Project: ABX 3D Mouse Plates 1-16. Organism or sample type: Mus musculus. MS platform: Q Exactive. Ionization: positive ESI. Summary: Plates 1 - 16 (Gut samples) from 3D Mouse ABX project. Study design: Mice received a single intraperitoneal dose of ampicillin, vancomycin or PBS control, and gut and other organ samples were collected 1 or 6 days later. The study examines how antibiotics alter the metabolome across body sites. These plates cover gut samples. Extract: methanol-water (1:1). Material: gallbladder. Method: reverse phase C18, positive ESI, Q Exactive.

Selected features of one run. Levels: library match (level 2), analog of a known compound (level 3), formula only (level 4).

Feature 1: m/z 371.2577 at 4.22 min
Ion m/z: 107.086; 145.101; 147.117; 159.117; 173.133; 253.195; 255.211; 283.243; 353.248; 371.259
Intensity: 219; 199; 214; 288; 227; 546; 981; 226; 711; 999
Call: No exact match. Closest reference: a known compound, CC(C(O)CC(=O)O)C1CCC2C3C(O)CC4CC(O)CCC4(C)C3CCC12C ([M+H-2H2O]+ 373.2737), shifted by -2.0157 (-H2). That gives C24H35O3+. Treat the relationship as a lead only.
Peak formulas, by exact mass: 371.259 = C24H35O3+ (precursor); 353.248 = C24H33O2+ loss of H2O; 283.243 = C21H31+ loss of C3H4O3; 255.211 = C19H27+; 253.195 = C19H25+; 173.133 = C13H17+; 159.117 = C12H15+; 147.117 = C11H15+; 145.101 = C11H13+; 107.086 = C8H11+

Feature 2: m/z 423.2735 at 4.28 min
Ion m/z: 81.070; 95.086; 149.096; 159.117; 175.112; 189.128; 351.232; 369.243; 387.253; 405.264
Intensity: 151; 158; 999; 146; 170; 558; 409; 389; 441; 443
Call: Composition C24H39O6+; not identified further.
Peak formulas, by exact mass: 405.264 = C24H37O5+ loss of H2O; 387.253 = C24H35O4+ loss of 2 H2O; 369.243 = C24H33O3+ loss of 3 H2O; 351.232 = C24H31O2+ loss of H8O4; 189.128 = C13H17O+; 175.112 = C12H15O+; 159.117 = C12H15+; 149.096 = C10H13O+; 95.086 = C7H11+; 81.070 = C6H9+

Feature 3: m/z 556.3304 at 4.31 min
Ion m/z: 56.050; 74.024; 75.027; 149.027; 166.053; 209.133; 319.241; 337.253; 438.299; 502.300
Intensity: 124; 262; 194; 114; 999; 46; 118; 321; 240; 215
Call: C29H50NO7S+; most likely C29H49NO7S as [M+H]+. No structure assigned.
Ranked candidates for C29H49NO7S [M+H]+: CC(CCC(=O)NC(CCS(C)=O)C(=O)O)C1CCC2C3C(O)CC4CC(O)CCC4(C)C3CC(O)C12C (in silico), p=17%; CC(CCC(=O)NC(CCS(C)=O)C(=O)O)C1CCC2C3C(O)C(O)C4CC(O)CCC4(C)C3CCC12C (in silico), p=4%; not listed, p=79%
Peak formulas, by exact mass: 502.300 = C29H44NO4S+ loss of 3 H2O; 438.299 = C28H40NO3+; 209.133 = C16H17+; 166.053 = C5H12NO3S+; 149.027 = C5H9O3S+; 75.027 = C3H7S+; 74.024 = C2H4NO2+; 56.050 = C3H6N+

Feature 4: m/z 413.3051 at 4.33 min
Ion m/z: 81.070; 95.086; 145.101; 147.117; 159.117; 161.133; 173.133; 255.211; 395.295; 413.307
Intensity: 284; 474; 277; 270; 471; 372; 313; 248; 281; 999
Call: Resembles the [M+H-H2O]+ spectrum of 9-acetyl-17-hydroxy-10,14-dimethyl-20-oxahexacyclo[11.9.0.0<2,10>.0<4,9>.0<14, 19>.0<19,21>]docosane (CC(=O)C12CCCCC1CC1C3CC4OC45CC(O)CCC5(C)C3CCC12C, m/z 369.2788); the precursor differs by +C2H4O. Ion formula C27H41O3+. The scaffold is a hypothesis.
Peak formulas, by exact mass: 413.307 = C27H41O3+ (precursor); 395.295 = C27H39O2+ loss of H2O; 173.133 = C13H17+; 161.133 = C12H17+; 159.117 = C12H15+; 147.117 = C11H15+; 145.101 = C11H13+; 95.086 = C7H11+; 81.070 = C6H9+

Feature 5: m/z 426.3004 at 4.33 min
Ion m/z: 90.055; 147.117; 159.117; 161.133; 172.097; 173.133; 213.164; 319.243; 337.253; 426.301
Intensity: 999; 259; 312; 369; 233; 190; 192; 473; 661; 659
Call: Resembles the [M+H-2H2O]+ spectrum of Ala-HDCA (CC(NC(=O)CCC(C)C1CCC2C3CC(O)C4CC(O)CCC4(C)C3CCC12C)C(=O)O, m/z 428.3159); the precursor differs by -H2. Ion formula C27H40NO3+. The scaffold is a hypothesis.
Peak formulas, by exact mass: 426.301 = C27H40NO3+ (precursor); 337.253 = C24H33O+ loss of C3H7NO2; 319.243 = C24H31+; 213.164 = C16H21+; 173.133 = C13H17+; 172.097 = C8H14NO3+; 161.133 = C12H17+; 159.117 = C12H15+; 147.117 = C11H15+; 90.055 = C3H8NO2+

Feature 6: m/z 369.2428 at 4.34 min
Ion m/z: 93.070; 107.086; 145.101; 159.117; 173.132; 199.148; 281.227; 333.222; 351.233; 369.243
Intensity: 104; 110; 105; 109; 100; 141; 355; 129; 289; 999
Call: Composition C24H33O3+; not identified further. Class: Steroids and steroid derivatives. Possibly an in-source product of 2.
Peak formulas, by exact mass: 369.243 = C24H33O3+ (precursor); 351.233 = C24H31O2+ loss of H2O; 333.222 = C24H29O+ loss of 2 H2O; 281.227 = C21H29+ loss of C3H4O3; 199.148 = C15H19+; 173.132 = C13H17+; 159.117 = C12H15+; 145.101 = C11H13+; 107.086 = C8H11+; 93.070 = C7H9+

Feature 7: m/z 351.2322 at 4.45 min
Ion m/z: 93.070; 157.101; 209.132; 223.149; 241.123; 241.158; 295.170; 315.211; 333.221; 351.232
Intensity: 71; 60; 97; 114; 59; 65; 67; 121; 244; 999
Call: Best ion formula, uncertain: C24H31O2+. This ion alone may not settle the call.
Peak formulas, by exact mass: 351.232 = C24H31O2+ (precursor); 333.221 = C24H29O+ loss of H2O; 315.211 = C24H27+ loss of 2 H2O; 295.170 = C20H23O2+ loss of C4H8; 241.158 = C17H21O+; 241.123 = C16H17O2+; 223.149 = C17H19+; 209.132 = C16H17+; 157.101 = C12H13+; 93.070 = C7H9+

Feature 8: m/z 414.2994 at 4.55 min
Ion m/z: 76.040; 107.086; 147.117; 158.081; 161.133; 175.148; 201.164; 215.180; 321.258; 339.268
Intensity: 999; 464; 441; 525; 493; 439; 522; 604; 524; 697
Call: Glycoursodeoxycholic acid, C26H43NO5, [M+H-2H2O]+, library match (level 2). SMILES CC(CCC(=O)NCC(=O)O)C1CCC2C3C(O)CC4CC(O)CCC4(C)C3CCC12C.
Peak formulas, by exact mass: 339.268 = C24H35O+ loss of C2H5NO2; 321.258 = C24H33+ loss of C2H7NO3; 215.180 = C16H23+; 201.164 = C15H21+; 175.148 = C13H19+; 161.133 = C12H17+; 158.081 = C7H12NO3+ from *C(C)CCC(=O)NCC(=O)O; 147.117 = C11H15+; 107.086 = C8H11+; 76.040 = C2H6NO2+

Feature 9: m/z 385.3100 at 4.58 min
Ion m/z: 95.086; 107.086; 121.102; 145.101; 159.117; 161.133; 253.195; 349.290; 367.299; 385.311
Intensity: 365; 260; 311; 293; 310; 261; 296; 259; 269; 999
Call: Level 3: related to the [M+H-H2O]+ ion of 24-oxocholesterol (LMST01010133), CC(C)C(=O)CCC(C)C1CCC2C3CC=C4CC(O)CCC4(C)C3CCC12C, with +O -CH2 (+1.9793 Da). That gives C26H41O2+. Treat the relationship as a lead only.
Peak formulas, by exact mass: 385.311 = C26H41O2+ (precursor); 367.299 = C26H39O+ loss of H2O; 253.195 = C19H25+; 161.133 = C12H17+; 159.117 = C12H15+; 145.101 = C11H13+; 121.102 = C9H13+; 107.086 = C8H11+; 95.086 = C7H11+

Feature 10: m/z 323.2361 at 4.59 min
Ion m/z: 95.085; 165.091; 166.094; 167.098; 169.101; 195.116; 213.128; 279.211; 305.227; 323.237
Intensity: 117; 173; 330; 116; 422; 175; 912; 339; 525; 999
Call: Best ion formula, uncertain: C23H31O+.
Peak formulas, by exact mass: 323.237 = C23H31O+ (precursor); 305.227 = C23H29+ loss of H2O; 279.211 = C21H27+ loss of C2H4O; 213.128 = C15H17O+; 195.116 = C15H15+; 169.101 = C13H13+; 95.085 = C7H11+

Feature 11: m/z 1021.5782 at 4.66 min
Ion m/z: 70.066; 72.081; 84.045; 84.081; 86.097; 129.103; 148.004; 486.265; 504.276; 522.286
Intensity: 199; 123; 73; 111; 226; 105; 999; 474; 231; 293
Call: Composition C52H90N2NaO12S2+; not identified further. Class: Steroids and steroid derivatives.
Ranked candidates for C26H45NO6S [2M+Na]+: Taurodeoxycholic acid, CC(CCC(=O)NCCS(=O)(=O)O)C1CCC2C3CCC4CC(O)CCC4(C)C3CC(O)C12C, p=30%; Taurochenodeoxycholic acid, CC(CCC(=O)NCCS(=O)(=O)O)C1CCC2C3C(O)CC4CC(O)CCC4(C)C3CCC12C, p=5%; CC(CCC(=O)NCCS(=O)(=O)O)C1CCC2C1C(C)CC1C2C(O)CC2CC(O)CCC21C, p=4%; not listed, p=61%
Peak formulas, by exact mass: 129.103 = C6H13N2O+; 86.097 = C5H12N+; 84.081 = C5H10N+; 84.045 = C4H6NO+; 72.081 = C4H10N+; 70.066 = C4H8N+

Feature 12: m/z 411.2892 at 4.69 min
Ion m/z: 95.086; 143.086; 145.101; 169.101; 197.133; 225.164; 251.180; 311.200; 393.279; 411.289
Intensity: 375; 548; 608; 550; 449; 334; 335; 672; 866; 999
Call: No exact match. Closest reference: trihydroxycholestanoic acid, CC(CCCC(C)C1CCC2C3C(O)CC4CC(O)CCC4(C)C3CC(O)C12C)C(=O)O ([M+H-2H2O]+ 415.3207), shifted by -4.0313 (-H4). Ion formula C27H39O3+. Treat the relationship as a lead only.
Peak formulas, by exact mass: 411.289 = C27H39O3+ (precursor); 393.279 = C27H37O2+ loss of H2O; 311.200 = C21H27O2+; 251.180 = C19H23+; 225.164 = C17H21+; 197.133 = C15H17+; 169.101 = C13H13+; 145.101 = C11H13+; 143.086 = C11H11+; 95.086 = C7H11+

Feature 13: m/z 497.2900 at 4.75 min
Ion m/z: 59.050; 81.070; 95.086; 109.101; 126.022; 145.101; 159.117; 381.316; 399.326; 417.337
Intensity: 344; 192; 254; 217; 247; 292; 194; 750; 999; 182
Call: [M+H-2H2O]+ of C27H48O8S: 5b-Cyprinol sulfate, CC(CCCC(CO)COS(=O)(=O)O)C1CCC2C3C(O)CC4CC(O)CCC4(C)C3CC(O)C12C, or an isomer much like it. Class: Steroids and steroid derivatives.
Ranked candidates for C27H48O8S [M+H-2H2O]+: CC(CCCC(C)(O)COS(=O)(=O)O)C1CCC2C3C(O)CC4CC(O)CCC4(C)C3CC(O)C12C, p=7%; 5b-Cyprinol sulfate, CC(CCCC(CO)COS(=O)(=O)O)C1CCC2C3C(O)CC4CC(O)CCC4(C)C3CC(O)C12C, p=7%; not listed, p=86%
Peak formulas, by exact mass: 417.337 = C27H45O3+ loss of SO3; 399.326 = C27H43O2+ loss of H2O4S; 159.117 = C12H15+; 145.101 = C11H13+; 109.101 = C8H13+; 95.086 = C7H11+; 81.070 = C6H9+; 59.050 = C3H7O+

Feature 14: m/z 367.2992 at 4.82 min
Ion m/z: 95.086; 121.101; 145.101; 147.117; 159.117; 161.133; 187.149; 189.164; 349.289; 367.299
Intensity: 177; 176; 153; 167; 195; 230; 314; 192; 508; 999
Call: Composition C26H39O+; not identified further. Class: Steroids and steroid derivatives.
Ranked candidates for C26H42O3 [M+H-2H2O]+: CCC(=O)CCC(C)C1CCC2C3C(O)C=C4CC(O)CCC4(C)C3CCC12C (in silico), p=11%; CC12CCC(O)CC1=CCC1C2CCC2(C)C(CCCC3(O)CCOC3)CCC12, p=5%; C=CC(=O)CCC(C)C1CCC2C3CC(O)C4CC(O)CCC4(C)C3CCC12C (in silico), p=3%; not listed, p=81%
Peak formulas, by exact mass: 367.299 = C26H39O+ (precursor); 349.289 = C26H37+ loss of H2O; 189.164 = C14H21+; 187.149 = C14H19+; 161.133 = C12H17+; 159.117 = C12H15+; 147.117 = C11H15+; 145.101 = C11H13+; 121.101 = C9H13+; 95.086 = C7H11+

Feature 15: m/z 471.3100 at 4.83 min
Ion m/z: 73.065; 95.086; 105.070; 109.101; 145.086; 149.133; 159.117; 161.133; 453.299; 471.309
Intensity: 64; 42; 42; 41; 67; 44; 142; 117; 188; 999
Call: Best ion formula, uncertain: C29H43O5+.
Peak formulas, by exact mass: 471.309 = C29H43O5+ (precursor); 453.299 = C29H41O4+ loss of H2O; 161.133 = C12H17+; 159.117 = C12H15+; 149.133 = C11H17+; 145.086 = C7H13O3+; 109.101 = C8H13+; 105.070 = C8H9+; 95.086 = C7H11+; 73.065 = C4H9O+

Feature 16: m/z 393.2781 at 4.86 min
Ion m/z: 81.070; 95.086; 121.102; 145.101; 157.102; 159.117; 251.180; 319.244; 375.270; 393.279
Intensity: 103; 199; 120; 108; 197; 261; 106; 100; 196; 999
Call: Composition C27H37O2+; not identified further.
Peak formulas, by exact mass: 393.279 = C27H37O2+ (precursor); 375.270 = C27H35O+ loss of H2O; 251.180 = C19H23+; 159.117 = C12H15+; 157.102 = C12H13+; 145.101 = C11H13+; 121.102 = C9H13+; 95.086 = C7H11+; 81.070 = C6H9+

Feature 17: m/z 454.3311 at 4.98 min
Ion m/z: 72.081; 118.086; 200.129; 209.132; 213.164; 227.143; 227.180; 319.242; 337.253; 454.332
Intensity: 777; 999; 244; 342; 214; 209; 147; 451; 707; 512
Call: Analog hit: Val-DCA | CC(C)C(NC(=O)CCC(C)C1CCC2C3CCC4CC(O)CCC4(C)C3CC(O)C12C)C(=O)O | [M+H-2H2O]+ | delta -2.0157 | -H2. That gives C29H44NO3+. Treat the relationship as a lead only.
Peak formulas, by exact mass: 454.332 = C29H44NO3+ (precursor); 337.253 = C24H33O+; 319.242 = C24H31+; 227.180 = C17H23+; 227.143 = C16H19O+; 213.164 = C16H21+; 209.132 = C16H17+; 200.129 = C10H18NO3+; 118.086 = C5H12NO2+

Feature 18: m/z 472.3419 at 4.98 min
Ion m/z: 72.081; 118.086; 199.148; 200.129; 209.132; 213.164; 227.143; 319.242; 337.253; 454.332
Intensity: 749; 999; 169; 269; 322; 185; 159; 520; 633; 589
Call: Composition C29H46NO4+; not identified further. Class: Steroids and steroid derivatives.
Peak formulas, by exact mass: 454.332 = C29H44NO3+ loss of H2O; 337.253 = C24H33O+; 227.143 = C16H19O+; 213.164 = C16H21+; 209.132 = C16H17+; 200.129 = C10H18NO3+; 199.148 = C15H19+; 118.086 = C5H12NO2+; 72.081 = C4H10N+

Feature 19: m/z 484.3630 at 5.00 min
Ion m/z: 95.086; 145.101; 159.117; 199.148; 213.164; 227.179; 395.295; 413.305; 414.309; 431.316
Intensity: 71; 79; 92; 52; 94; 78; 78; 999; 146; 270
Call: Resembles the [M+NH4]+ spectrum of trihydroxycholestanoic acid (CC(CCCC(C)C1CCC2C3C(O)CC4CC(O)CCC4(C)C3CC(O)C12C)C(=O)O, m/z 468.3684); the precursor differs by +O. Ion C27H50NO6+, neutral C27H46O6. Most simply an extra oxygen (hydroxylated or oxidized form), position undetermined. The link is tentative.
Peak formulas, by exact mass: 431.316 = C27H43O4+ loss of 2 H2O + NH3; 413.305 = C27H41O3+ loss of H9NO3; 395.295 = C27H39O2+ loss of H11NO4; 227.179 = C17H23+; 213.164 = C16H21+; 199.148 = C15H19+; 159.117 = C12H15+; 145.101 = C11H13+; 95.086 = C7H11+

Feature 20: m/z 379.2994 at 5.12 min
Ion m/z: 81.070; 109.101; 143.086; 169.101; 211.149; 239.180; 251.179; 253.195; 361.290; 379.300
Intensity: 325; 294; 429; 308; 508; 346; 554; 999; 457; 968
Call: Composition C27H39O+; not identified further. Class: Steroids and steroid derivatives.
Peak formulas, by exact mass: 379.300 = C27H39O+ (precursor); 361.290 = C27H37+ loss of H2O; 253.195 = C19H25+; 251.179 = C19H23+; 239.180 = C18H23+; 211.149 = C16H19+; 169.101 = C13H13+; 143.086 = C11H11+; 109.101 = C8H13+; 81.070 = C6H9+

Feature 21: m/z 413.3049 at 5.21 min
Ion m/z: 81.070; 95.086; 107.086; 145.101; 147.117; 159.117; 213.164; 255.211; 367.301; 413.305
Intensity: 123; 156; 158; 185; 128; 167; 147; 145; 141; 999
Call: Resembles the [M+H-2H2O]+ spectrum of a known compound (CC(C=CC(=O)O)C1CCC2C3CCC4CC(O)CCC4(C)C3CC(O)C12C, m/z 355.2632); the precursor differs by +C3H6O. Ion formula C27H41O3+. The formula is firmer than the structure.
Peak formulas, by exact mass: 413.305 = C27H41O3+ (precursor); 367.301 = C26H39O+ loss of CH2O2; 255.211 = C19H27+; 213.164 = C16H21+; 159.117 = C12H15+; 147.117 = C11H15+; 145.101 = C11H13+; 107.086 = C8H11+; 95.086 = C7H11+

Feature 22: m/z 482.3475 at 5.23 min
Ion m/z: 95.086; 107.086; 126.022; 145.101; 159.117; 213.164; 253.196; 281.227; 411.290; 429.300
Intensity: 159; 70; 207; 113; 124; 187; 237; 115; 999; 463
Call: Level 3: related to the [M+NH4]+ ion of trihydroxycholestanoic acid, CC(CCCC(C)C1CCC2C3C(O)CC4CC(O)CCC4(C)C3CC(O)C12C)C(=O)O, with +O -H2 (+13.9793 Da). Ion C27H48NO6+, neutral C27H44O6. Most simply CH2 oxidized to a carbonyl, position undetermined. The link is tentative.
Peak formulas, by exact mass: 429.300 = C27H41O4+ loss of 2 H2O + NH3; 411.290 = C27H39O3+ loss of H9NO3; 253.196 = C19H25+; 213.164 = C16H21+; 159.117 = C12H15+; 145.101 = C11H13+; 107.086 = C8H11+; 95.086 = C7H11+

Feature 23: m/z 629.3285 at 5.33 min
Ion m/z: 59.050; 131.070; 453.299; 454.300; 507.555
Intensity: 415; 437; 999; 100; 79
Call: C33H50NaO10+; most likely C33H50O10 as [M+Na]+. No structure assigned.
Ranked candidates for C33H50O10 [M+Na]+: C=C1CCC(O)CC1=CC=C1CCCC2(C)C1CCC2C(C)CC(OC1OC(C(=O)O)C(O)C(O)C1O)C(=O)C(C)(C)O, p=18%; not listed, p=82%
Peak formulas, by exact mass: 453.299 = C27H42NaO4+; 131.070 = C6H11O3+; 59.050 = C3H7O+

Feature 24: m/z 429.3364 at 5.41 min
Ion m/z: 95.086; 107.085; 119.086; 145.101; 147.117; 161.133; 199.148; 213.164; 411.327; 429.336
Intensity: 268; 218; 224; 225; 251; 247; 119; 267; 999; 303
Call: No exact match. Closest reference: Lithocholic acid, CC(CCC(=O)O)C1CCC2C3CCC4CC(O)CCC4(C)C3CCC12C ([M+H-2H2O]+ 341.2839), shifted by +88.0524 (+C4H8O2). Ion formula C28H45O3+. Treat the relationship as a lead only.
Peak formulas, by exact mass: 429.336 = C28H45O3+ (precursor); 411.327 = C28H43O2+ loss of H2O; 213.164 = C16H21+; 199.148 = C15H19+; 161.133 = C12H17+; 147.117 = C11H15+; 145.101 = C11H13+; 119.086 = C9H11+; 107.085 = C8H11+; 95.086 = C7H11+

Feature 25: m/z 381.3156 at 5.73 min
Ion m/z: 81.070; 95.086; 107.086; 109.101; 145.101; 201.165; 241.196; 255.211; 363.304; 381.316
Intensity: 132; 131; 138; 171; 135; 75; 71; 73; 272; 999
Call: Composition C27H41O+; not identified further. Class: Steroids and steroid derivatives.
Peak formulas, by exact mass: 381.316 = C27H41O+ (precursor); 363.304 = C27H39+ loss of H2O; 255.211 = C19H27+; 241.196 = C18H25+; 201.165 = C15H21+; 145.101 = C11H13+; 109.101 = C8H13+; 107.086 = C8H11+; 95.086 = C7H11+; 81.070 = C6H9+

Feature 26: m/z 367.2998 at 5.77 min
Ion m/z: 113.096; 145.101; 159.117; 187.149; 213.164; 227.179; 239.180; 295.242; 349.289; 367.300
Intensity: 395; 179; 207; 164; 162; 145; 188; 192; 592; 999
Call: Composition C26H39O+; not identified further. Class: Steroids and steroid derivatives.
Peak formulas, by exact mass: 367.300 = C26H39O+ (precursor); 349.289 = C26H37+ loss of H2O; 295.242 = C22H31+ loss of C4H8O; 239.180 = C18H23+; 227.179 = C17H23+; 213.164 = C16H21+; 187.149 = C14H19+; 159.117 = C12H15+; 145.101 = C11H13+; 113.096 = C7H13O+

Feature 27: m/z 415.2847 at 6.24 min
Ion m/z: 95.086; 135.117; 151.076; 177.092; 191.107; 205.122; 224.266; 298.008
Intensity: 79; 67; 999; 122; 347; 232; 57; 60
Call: Composition C26H39O4+; not identified further.
Peak formulas, by exact mass: 205.122 = C13H17O2+; 191.107 = C12H15O2+; 177.092 = C11H13O2+; 151.076 = C9H11O2+; 135.117 = C10H15+; 95.086 = C7H11+

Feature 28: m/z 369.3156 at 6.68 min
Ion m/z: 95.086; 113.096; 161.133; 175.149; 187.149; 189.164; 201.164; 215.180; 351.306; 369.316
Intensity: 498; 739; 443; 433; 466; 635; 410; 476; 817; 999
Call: Composition C26H41O+; not identified further. Class: Steroids and steroid derivatives.
Ranked candidates: CCC(=O)CCC(C)C1CCC2C3CC=C4CC(O)CCC4(C)C3CCC12C as [M+H-H2O]+, p=13%; CCC(=O)CCC(C)C1CCC2C3CC(O)C4CC(O)CCC4(C)C3CCC12C as [M+H-2H2O]+ (in silico), p=4%; CCC(=O)CCC(C)C1CCC2C3C(O)CC4CC(O)CCC4(C)C3CCC12C as [M+H-2H2O]+ (in silico), p=3%; not listed, p=80%
Peak formulas, by exact mass: 369.316 = C26H41O+ (precursor); 351.306 = C26H39+ loss of H2O; 215.180 = C16H23+; 201.164 = C15H21+; 189.164 = C14H21+; 187.149 = C14H19+; 175.149 = C13H19+; 161.133 = C12H17+; 113.096 = C7H13O+; 95.086 = C7H11+
